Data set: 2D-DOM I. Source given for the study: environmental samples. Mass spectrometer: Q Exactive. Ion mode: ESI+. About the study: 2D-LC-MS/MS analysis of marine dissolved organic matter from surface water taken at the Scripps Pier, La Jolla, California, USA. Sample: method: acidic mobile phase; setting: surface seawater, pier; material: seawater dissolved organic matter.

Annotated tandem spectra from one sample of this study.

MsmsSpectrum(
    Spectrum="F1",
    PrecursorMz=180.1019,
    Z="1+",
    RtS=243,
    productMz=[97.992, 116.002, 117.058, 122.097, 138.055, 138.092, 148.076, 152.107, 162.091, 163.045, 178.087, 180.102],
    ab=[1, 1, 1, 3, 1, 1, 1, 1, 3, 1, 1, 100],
    label=["", "", "C8H7N+•", "C8H12N+ loss of C2H2O2", "C7H8NO2+ loss of C3H6", "C8H12NO+ loss of C2H2O", "C9H10NO+ loss of CH4O", "C9H14NO+ loss of CO", "C10H12NO+ loss of H2O", "", "", "precursor"]
)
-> The ion is C10H14NO2+. (p = 0.99)

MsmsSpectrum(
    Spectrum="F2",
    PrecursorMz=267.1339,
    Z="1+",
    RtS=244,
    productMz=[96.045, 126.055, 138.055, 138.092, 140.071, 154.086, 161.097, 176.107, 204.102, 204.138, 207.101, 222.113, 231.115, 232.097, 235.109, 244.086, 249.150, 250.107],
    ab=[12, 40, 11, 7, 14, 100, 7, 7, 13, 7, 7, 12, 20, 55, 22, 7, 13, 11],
    label=["C5H6NO+ loss of C8H13NO3", "C6H8NO2+ loss of C7H11NO2", "C7H8NO2+ loss of C6H11NO2", "C8H12NO+ loss of C5H7NO3", "C7H10NO2+ loss of C6H9NO2", "C8H12NO2+ loss of C5H7NO2", "C11H13O+ loss of C2H6N2O3", "C11H14NO+ loss of C2H5NO3", "C12H14NO2+ loss of CH5NO2", "", "C12H15O3+ loss of CH4N2O", "C12H16NO3+ loss of CH3NO", "", "C13H14NO3+ loss of H2O + NH3", "C12H15N2O3+ loss of CH4O", "", "", "C13H16NO4+ loss of NH3"]
)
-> The ion is C13H19N2O4+. (p = 0.97)

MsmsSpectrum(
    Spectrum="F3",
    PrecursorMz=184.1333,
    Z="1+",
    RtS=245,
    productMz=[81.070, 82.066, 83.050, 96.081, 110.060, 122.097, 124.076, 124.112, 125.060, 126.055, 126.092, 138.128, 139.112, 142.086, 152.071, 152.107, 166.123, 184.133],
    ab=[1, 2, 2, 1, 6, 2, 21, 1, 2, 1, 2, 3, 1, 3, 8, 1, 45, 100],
    label=["", "C5H8N+ loss of C5H10O2", "", "", "C6H8NO+ loss of C4H10O", "C8H12N+ loss of C2H6O2", "C7H10NO+ loss of C3H8O", "", "C7H9O2+ loss of C3H9N", "", "C7H12NO+ loss of C3H6O", "C9H16N+ loss of CH2O2", "", "C7H12NO2+ loss of C3H6", "", "", "C10H16NO+ loss of H2O", "precursor"]
)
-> Likely formula C10H17NO2 ([M+H]+, ion C10H18NO2+). (p = 0.72)

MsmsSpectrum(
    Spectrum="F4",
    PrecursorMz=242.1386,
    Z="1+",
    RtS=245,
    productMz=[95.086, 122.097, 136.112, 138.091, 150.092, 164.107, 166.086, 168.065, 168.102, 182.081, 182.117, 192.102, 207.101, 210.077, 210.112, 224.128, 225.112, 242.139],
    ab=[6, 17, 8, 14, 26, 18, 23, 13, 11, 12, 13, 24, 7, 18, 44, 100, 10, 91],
    label=["C7H11+ loss of C5H9NO4", "C8H12N+ loss of C4H8O4", "C9H14N+ loss of C3H6O4", "C8H12NO+ loss of C4H8O3", "C9H12NO+ loss of C3H8O3", "C10H14NO+ loss of C2H6O3", "C9H12NO2+ loss of C3H8O2", "C8H10NO3+ loss of C4H10O", "C9H14NO2+ loss of C3H6O2", "C9H12NO3+ loss of C3H8O", "C10H16NO2+ loss of C2H4O2", "C11H14NO2+ loss of CH6O2", "C12H15O3+ loss of H2O + NH3", "", "C11H16NO3+ loss of CH4O", "C12H18NO3+ loss of H2O", "C12H17O4+ loss of NH3", "precursor"]
)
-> Likely formula C12H19NO4 ([M+H]+, ion C12H20NO4+). (p = 0.89)

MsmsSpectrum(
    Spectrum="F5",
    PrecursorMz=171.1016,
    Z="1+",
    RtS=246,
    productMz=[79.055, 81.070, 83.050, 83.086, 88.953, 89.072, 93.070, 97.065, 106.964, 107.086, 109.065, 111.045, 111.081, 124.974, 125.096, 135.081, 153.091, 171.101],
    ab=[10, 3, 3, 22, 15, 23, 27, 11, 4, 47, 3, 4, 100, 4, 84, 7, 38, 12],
    label=["C6H7+ loss of C3H8O3", "", "", "C6H11+ loss of C3H4O3", "", "", "C7H9+ loss of C2H6O3", "C6H9O+ loss of C3H6O2", "", "C8H11+ loss of CH2O2 + H2O", "", "C6H7O2+ loss of C3H8O", "C7H11O+ loss of C2H4O2", "", "C8H13O+ loss of CH2O2", "C9H11O+ loss of 2 H2O", "C9H13O2+ loss of H2O", "precursor"]
)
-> The ion is C9H15O3+. (p = 1.00)

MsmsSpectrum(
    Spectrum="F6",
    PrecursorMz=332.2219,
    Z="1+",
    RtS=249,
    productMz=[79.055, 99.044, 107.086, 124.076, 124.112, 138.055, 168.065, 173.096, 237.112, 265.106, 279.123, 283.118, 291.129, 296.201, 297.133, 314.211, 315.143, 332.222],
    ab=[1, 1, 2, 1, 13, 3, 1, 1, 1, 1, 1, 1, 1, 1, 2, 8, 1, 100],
    label=["C6H7+", "C5H7O2+", "C8H11+", "C7H10NO+", "C8H14N+", "C7H8NO2+ loss of C13H22O", "C8H10NO3+ loss of C12H20", "C12H13O+ loss of C8H17NO2", "", "", "", "", "", "C20H26NO+ loss of 2 H2O", "", "", "", "precursor"]
)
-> The ion is C20H30NO3+. (p = 0.99)

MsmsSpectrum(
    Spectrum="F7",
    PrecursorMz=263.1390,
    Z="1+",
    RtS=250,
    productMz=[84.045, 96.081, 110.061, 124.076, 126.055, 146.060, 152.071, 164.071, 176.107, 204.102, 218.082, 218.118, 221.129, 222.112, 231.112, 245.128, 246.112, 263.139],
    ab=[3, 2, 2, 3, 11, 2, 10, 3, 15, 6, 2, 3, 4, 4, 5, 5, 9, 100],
    label=["C4H6NO+ loss of C10H13NO2", "C6H10N+ loss of C8H9NO3", "C6H8NO+ loss of C8H11NO2", "C7H10NO+ loss of C7H9NO2", "C6H8NO2+ loss of C8H11NO", "C9H8NO+ loss of C5H11NO2", "C8H10NO2+ loss of C6H9NO", "C9H10NO2+ loss of C5H9NO", "C11H14NO+ loss of C3H5NO2", "C12H14NO2+ loss of C2H5NO", "C12H12NO3+ loss of C2H7N", "C13H16NO2+ loss of CH3NO", "C12H17N2O2+ loss of C2H2O", "C12H16NO3+ loss of C2H3N", "", "C14H17N2O2+ loss of H2O", "C14H16NO3+ loss of NH3", "precursor"]
)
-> The ion is C14H19N2O3+. (p = 1.00)

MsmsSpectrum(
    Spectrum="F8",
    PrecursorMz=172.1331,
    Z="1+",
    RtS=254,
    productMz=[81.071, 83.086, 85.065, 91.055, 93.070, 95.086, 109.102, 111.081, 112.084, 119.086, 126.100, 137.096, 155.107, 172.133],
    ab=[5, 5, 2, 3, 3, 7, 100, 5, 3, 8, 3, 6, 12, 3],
    label=["C6H9+ loss of C3H9NO2", "C6H11+ loss of C3H7NO2", "", "", "", "C7H11+ loss of C2H7NO2", "C8H13+ loss of CH5NO2", "C7H11O+ loss of C2H7NO", "", "C9H11+ loss of 2 H2O + NH3", "", "C9H13O+ loss of H2O + NH3", "C9H15O2+ loss of NH3", "precursor"]
)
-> The ion is C9H18NO2+. (p = 1.00)

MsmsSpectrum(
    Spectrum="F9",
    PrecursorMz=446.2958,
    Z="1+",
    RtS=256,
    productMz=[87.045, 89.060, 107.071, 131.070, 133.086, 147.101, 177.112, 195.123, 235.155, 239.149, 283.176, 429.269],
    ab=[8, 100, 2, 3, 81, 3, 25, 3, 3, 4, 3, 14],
    label=["C4H7O2+", "C4H9O2+", "", "", "C6H13O3+", "", "C8H17O4+", "", "", "C10H23O6+", "", "C19H41O10+ loss of NH3"]
)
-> Likely formula C19H40O10 ([M+NH4]+, ion C19H44NO10+). (p = 0.99).
Ranked candidates for C19H40O10 [M+NH4]+: CC(O)COCCOCCOCCOCCOCCOCCOCCOCCO, p=27%; CC(CO)OCCOCCOCCOCCOCCOCCOCCOCCO (in silico), p=9%; nonaethylene glycol monomethyl ether, COCCOCCOCCOCCOCCOCCOCCOCCOCCO, p=7%; OCCCOCCOCCOCCOCCOCCOCCOCCOCCO (in silico), p=4%; none of these, p=53%

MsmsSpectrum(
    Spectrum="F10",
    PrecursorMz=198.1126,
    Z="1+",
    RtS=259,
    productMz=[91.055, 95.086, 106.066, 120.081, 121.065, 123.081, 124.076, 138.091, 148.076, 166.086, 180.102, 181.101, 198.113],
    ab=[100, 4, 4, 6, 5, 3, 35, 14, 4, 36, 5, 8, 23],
    label=["C7H7+ loss of C3H9NO3", "", "", "C8H10N+ loss of C2H6O3", "C8H9O+ loss of C2H7NO2", "", "C7H10NO+ loss of C3H6O2", "C8H12NO+ loss of C2H4O2", "C9H10NO+ loss of CH6O2", "C9H12NO2+ loss of CH4O", "C10H14NO2+ loss of H2O", "", "precursor"]
)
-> The ion is C10H16NO3+. (p = 1.00)

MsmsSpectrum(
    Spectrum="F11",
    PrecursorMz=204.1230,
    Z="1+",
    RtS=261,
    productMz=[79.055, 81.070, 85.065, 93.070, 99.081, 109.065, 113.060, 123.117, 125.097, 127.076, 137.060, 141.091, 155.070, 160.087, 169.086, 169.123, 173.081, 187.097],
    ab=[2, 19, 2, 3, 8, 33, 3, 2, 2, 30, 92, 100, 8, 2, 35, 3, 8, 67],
    label=["", "C6H9+ loss of C3H9NO4", "", "", "C6H11O+ loss of C3H7NO3", "C7H9O+ loss of C2H9NO3", "", "", "", "C7H11O2+ loss of C2H7NO2", "C8H9O2+ loss of CH9NO2", "C8H13O2+ loss of CH5NO2", "C8H11O3+ loss of CH7NO", "", "C9H13O3+ loss of H2O + NH3", "", "C8H13O4+ loss of CH5N", "C9H15O4+ loss of NH3"]
)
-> The ion is C9H18NO4+. (p = 1.00)

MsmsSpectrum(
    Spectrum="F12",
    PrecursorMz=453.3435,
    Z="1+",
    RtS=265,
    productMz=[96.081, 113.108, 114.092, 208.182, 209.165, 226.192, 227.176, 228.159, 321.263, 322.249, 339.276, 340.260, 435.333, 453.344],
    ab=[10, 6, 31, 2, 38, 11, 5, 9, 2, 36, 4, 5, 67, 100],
    label=["C6H10N+", "C6H13N2+", "C6H12NO+", "", "C12H21N2O+", "C12H24N3O+", "C12H23N2O2+", "C12H22NO3+", "", "C18H32N3O2+ loss of C6H13NO2", "C18H35N4O2+ loss of C6H10O2", "C18H34N3O3+ loss of C6H11NO", "C24H43N4O3+ loss of H2O", "precursor"]
)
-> The ion is C24H45N4O4+. (p = 0.99)

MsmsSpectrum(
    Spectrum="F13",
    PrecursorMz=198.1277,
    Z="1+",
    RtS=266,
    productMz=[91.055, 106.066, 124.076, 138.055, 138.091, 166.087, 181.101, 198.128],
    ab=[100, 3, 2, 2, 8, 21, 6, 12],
    label=["C7H7+ loss of C7H9N", "", "", "", "", "", "C14H13+ loss of NH3", "precursor"]
)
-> The ion is C14H16N+. (p = 1.00)

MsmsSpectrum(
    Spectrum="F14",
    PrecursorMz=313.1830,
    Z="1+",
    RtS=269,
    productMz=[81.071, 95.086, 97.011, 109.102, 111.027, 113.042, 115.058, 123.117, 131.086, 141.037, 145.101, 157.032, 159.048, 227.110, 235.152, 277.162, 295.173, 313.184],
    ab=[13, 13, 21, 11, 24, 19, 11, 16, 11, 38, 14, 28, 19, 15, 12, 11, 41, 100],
    label=["C6H9+", "C7H11+", "C5H5S+", "C8H13+", "C6H7S+", "C6H9S+", "C6H11S+ loss of C11H18O3", "C9H15+ loss of C8H14O3S", "C10H11+ loss of C7H18O3S", "C7H9OS+ loss of C10H20O2", "C11H13+ loss of C6H16O3S", "C7H9O2S+ loss of C10H20O", "C7H11O2S+ loss of C10H18O", "C12H19O2S+ loss of C5H10O", "C15H23S+ loss of C2H6O3", "C17H25OS+ loss of 2 H2O", "C17H27O2S+ loss of H2O", "precursor"]
)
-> Tentative composition C17H29O3S+. (p = 0.85)

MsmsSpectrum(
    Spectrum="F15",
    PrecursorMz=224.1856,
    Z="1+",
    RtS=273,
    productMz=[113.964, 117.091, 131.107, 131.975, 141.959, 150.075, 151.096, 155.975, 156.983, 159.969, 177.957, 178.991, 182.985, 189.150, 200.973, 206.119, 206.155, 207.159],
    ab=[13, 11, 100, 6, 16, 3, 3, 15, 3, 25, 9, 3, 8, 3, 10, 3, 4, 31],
    label=["", "C6H13O2+ loss of C4H13NO2", "C7H15O2+ loss of C3H11NO2", "", "", "", "", "", "", "", "", "", "", "", "", "", "", "C10H23O4+ loss of NH3"]
)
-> Likely formula C10H22O4 ([M+NH4]+, ion C10H26NO4+). (p = 0.97).
Ranked candidates for C10H22O4 [M+NH4]+: COCC(C)OCC(C)OCC(C)O, p=14%; 3-[3-(3-methoxypropoxy)propoxy]propan-1-ol, COCCCOCCCOCCCO, p=5%; none of these, p=81%

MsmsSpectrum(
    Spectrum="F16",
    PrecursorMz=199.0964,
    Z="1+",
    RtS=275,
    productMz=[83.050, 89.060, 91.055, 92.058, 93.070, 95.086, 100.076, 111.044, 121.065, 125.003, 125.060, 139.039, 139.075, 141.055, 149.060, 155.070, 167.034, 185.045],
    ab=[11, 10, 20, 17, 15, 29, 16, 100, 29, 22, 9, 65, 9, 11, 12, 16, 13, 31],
    label=["C5H7O+ loss of C5H8O3", "C4H9O2+ loss of C6H6O2", "C7H7+ loss of C3H8O4", "", "C7H9+ loss of C3H6O4", "C7H11+ loss of C3H4O4", "", "C6H7O2+ loss of C4H8O2", "C8H9O+ loss of C2H6O3", "", "C7H9O2+ loss of C3H6O2", "C7H7O3+ loss of C3H8O", "C8H11O2+ loss of C2H4O2", "C7H9O3+ loss of C3H6O", "C9H9O2+ loss of CH6O2", "C8H11O3+ loss of C2H4O", "", ""]
)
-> The ion is C10H15O4+. (p = 1.00)

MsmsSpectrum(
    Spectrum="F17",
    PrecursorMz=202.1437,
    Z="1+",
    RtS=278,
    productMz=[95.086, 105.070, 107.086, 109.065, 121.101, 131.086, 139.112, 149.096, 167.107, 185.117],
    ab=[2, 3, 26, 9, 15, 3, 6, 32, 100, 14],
    label=["", "", "C8H11+ loss of C2H9NO3", "C7H9O+ loss of C3H11NO2", "C9H13+ loss of CH7NO3", "", "C9H15O+ loss of CH5NO2", "C10H13O+ loss of 2 H2O + NH3", "C10H15O2+ loss of H2O + NH3", "C10H17O3+ loss of NH3"]
)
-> Likely formula C10H16O3 ([M+NH4]+, ion C10H20NO3+). (p = 0.99).
Ranked candidates for C10H16O3 [M+NH4]+: CC(=O)CCCCC1CCC(=O)O1 (in silico), p=17%; CC(=O)CCC1CC(=O)OC1(C)C, p=3%; 6,6-dimethyl-5-(2-oxopropyl)oxan-2-one, CC(=O)CC1CCC(=O)OC1(C)C, p=3%; none of these, p=77%

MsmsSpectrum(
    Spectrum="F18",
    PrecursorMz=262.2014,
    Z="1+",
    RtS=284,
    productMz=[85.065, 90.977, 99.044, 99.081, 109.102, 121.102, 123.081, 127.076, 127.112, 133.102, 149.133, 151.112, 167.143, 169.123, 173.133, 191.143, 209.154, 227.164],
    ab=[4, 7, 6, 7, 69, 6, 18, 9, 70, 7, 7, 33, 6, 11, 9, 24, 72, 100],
    label=["C5H9O+ loss of C8H19NO3", "", "C5H7O2+ loss of C8H21NO2", "C6H11O+ loss of C7H17NO3", "C8H13+ loss of C5H15NO4", "C9H13+ loss of C4H15NO4", "C8H11O+ loss of C5H17NO3", "C7H11O2+ loss of C6H17NO2", "C8H15O+ loss of C5H13NO3", "C10H13+ loss of C3H15NO4", "C11H17+ loss of C2H11NO4", "C10H15O+ loss of C3H13NO3", "C11H19O+ loss of C2H9NO3", "C10H17O2+ loss of C3H11NO2", "C13H17+ loss of H11NO4", "C13H19O+ loss of H9NO3", "C13H21O2+ loss of 2 H2O + NH3", "C13H23O3+ loss of H2O + NH3"]
)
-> Likely formula C13H24O4 ([M+NH4]+, ion C13H28NO4+). (p = 0.98).
Ranked candidates for C13H24O4 [M+NH4]+: CC(=O)CCC(O)C1(C)CCC(C(C)(C)O)O1, p=11%; none of these, p=89%

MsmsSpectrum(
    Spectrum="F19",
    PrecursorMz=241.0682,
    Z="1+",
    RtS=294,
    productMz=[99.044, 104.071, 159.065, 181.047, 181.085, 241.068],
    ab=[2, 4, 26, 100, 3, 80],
    label=["", "", "C7H11O4+ loss of C2H3NaO2", "C7H10NaO4+ loss of C2H4O2", "", "precursor"]
)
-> C9H14O6, seen as [M+Na]+; assigned to triacetin, CC(=O)OCC(COC(C)=O)OC(C)=O. (p = 0.92).
Ranked candidates for C9H14O6 [M+Na]+: triacetin, CC(=O)OCC(COC(C)=O)OC(C)=O, p=92%; none of these, p=8%

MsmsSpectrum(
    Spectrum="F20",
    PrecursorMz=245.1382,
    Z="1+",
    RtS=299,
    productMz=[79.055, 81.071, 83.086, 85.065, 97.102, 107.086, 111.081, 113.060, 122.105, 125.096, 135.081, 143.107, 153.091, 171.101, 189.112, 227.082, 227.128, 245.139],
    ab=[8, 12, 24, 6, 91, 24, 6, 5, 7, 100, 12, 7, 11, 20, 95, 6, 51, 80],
    label=["C6H7+ loss of C6H14O5", "C6H9+ loss of C6H12O5", "C6H11+ loss of C6H10O5", "C5H9O+ loss of C7H12O4", "C7H13+ loss of C5H8O5", "C8H11+ loss of C4H10O5", "C7H11O+ loss of C5H10O4", "C6H9O2+ loss of C6H12O3", "", "C8H13O+ loss of C4H8O4", "C9H11O+ loss of C3H10O4", "C8H15O2+ loss of C4H6O3", "C9H13O2+ loss of C3H8O3", "C9H15O3+ loss of C3H6O2", "C9H17O4+ loss of C3H4O", "", "C12H19O4+ loss of H2O", "precursor"]
)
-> The ion is C12H21O5+. (p = 0.98)
